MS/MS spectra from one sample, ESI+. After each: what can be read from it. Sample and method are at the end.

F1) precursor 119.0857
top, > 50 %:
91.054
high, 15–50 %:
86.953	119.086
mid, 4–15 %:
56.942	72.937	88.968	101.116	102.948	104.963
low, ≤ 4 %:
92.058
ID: The ion is C9H11+. May be an in-source fragment. Confidence 0.98. It comes off at 15.6 min. CE 32.
Peak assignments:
119.086: C9H11+ (precursor)
91.054: C7H7+ loss of C2H4

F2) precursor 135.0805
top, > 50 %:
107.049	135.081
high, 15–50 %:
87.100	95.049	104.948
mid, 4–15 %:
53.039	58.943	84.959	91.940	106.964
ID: The ion is C9H11O+. Confidence 0.99. It comes off at 15.6 min. CE 32.
Peak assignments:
135.081: C9H11O+ (precursor)
107.049: C7H7O+ loss of C2H4
95.049: C6H7O+ loss of C3H4
53.039: C4H5+ loss of C5H6O

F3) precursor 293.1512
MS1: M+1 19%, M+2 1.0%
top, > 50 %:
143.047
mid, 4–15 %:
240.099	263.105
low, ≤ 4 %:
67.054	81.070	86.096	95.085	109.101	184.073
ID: The ion is C18H22NaO2+. This ion alone may not settle the call. Confidence 0.98. It comes off at 15.6 min. CE 32.
Peak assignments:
263.105: C16H16NaO2+ loss of C2H6
143.047: C8H8NaO+

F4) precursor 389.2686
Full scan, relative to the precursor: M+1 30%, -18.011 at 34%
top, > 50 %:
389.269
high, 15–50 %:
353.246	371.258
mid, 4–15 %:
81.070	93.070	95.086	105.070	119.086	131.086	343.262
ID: The ion is C24H37O4+. Confidence 0.99. It comes off at 15.6 min. CE 32.
Peak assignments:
389.269: C24H37O4+ (precursor)
371.258: C24H35O3+ loss of H2O
131.086: C10H11+
119.086: C9H11+
105.070: C8H9+
95.086: C7H11+
93.070: C7H9+
81.070: C6H9+

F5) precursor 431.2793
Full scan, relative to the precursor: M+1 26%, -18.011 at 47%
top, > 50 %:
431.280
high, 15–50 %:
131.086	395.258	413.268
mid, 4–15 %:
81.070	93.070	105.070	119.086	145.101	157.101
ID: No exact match. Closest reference: Bufalin, CC12CCC(O)CC1CCC1C2CCC2(C)C(c3ccc(=O)oc3)CCC12O ([M+H]+ 387.2530), shifted by +44.0262 (+C2H4O). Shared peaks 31, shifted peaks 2. Formula C26H38O5, [M+H]+. The formula is firmer than the structure. It comes off at 15.6 min. CE 32.
Peak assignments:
431.280: C26H39O5+ (precursor)
413.268: C26H37O4+ loss of H2O
395.258: C26H35O3+ loss of 2 H2O
157.101: C12H13+
145.101: C11H13+
131.086: C10H11+
119.086: C9H11+
105.070: C8H9+
93.070: C7H9+
81.070: C6H9+

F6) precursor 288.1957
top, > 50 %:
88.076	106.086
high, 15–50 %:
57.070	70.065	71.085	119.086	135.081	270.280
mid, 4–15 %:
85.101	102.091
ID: The ion is C18H26NO2+. Confidence 1.00. It comes off at 15.6 min. CE 32.
Peak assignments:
135.081: C9H11O+
119.086: C9H11+
85.101: C6H13+
71.085: C5H11+
57.070: C4H9+

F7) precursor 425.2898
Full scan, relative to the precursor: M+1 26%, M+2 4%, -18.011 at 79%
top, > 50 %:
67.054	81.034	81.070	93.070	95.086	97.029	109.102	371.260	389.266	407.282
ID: The ion is C24H41O6+. Confidence 0.99. It comes off at 15.6 min. CE 32.
Peak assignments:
109.102: C8H13+
97.029: C5H5O2+
95.086: C7H11+
93.070: C7H9+
81.070: C6H9+
81.034: C5H5O+
67.054: C5H7+

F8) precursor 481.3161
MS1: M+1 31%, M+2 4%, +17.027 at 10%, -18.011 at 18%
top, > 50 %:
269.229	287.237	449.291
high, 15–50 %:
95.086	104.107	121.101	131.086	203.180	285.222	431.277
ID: Ion C27H45O7+, likely [M+H]+ of C27H44O7; structure open. Confidence 0.93. It comes off at 15.6 min. CE 32.
Peak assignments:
449.291: C26H41O6+ loss of CH4O
287.237: C20H31O+
285.222: C20H29O+
203.180: C15H23+
131.086: C10H11+
121.101: C9H13+
95.086: C7H11+

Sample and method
Sample origin: Homo sapiens
MS platform: Thermo Q Exactive HF-X Orbitrap
Study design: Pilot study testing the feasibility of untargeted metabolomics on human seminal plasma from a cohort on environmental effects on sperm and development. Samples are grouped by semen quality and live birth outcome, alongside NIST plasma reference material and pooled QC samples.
Run type: standard
Material: NIST SRM 1950 blood plasma
Sample: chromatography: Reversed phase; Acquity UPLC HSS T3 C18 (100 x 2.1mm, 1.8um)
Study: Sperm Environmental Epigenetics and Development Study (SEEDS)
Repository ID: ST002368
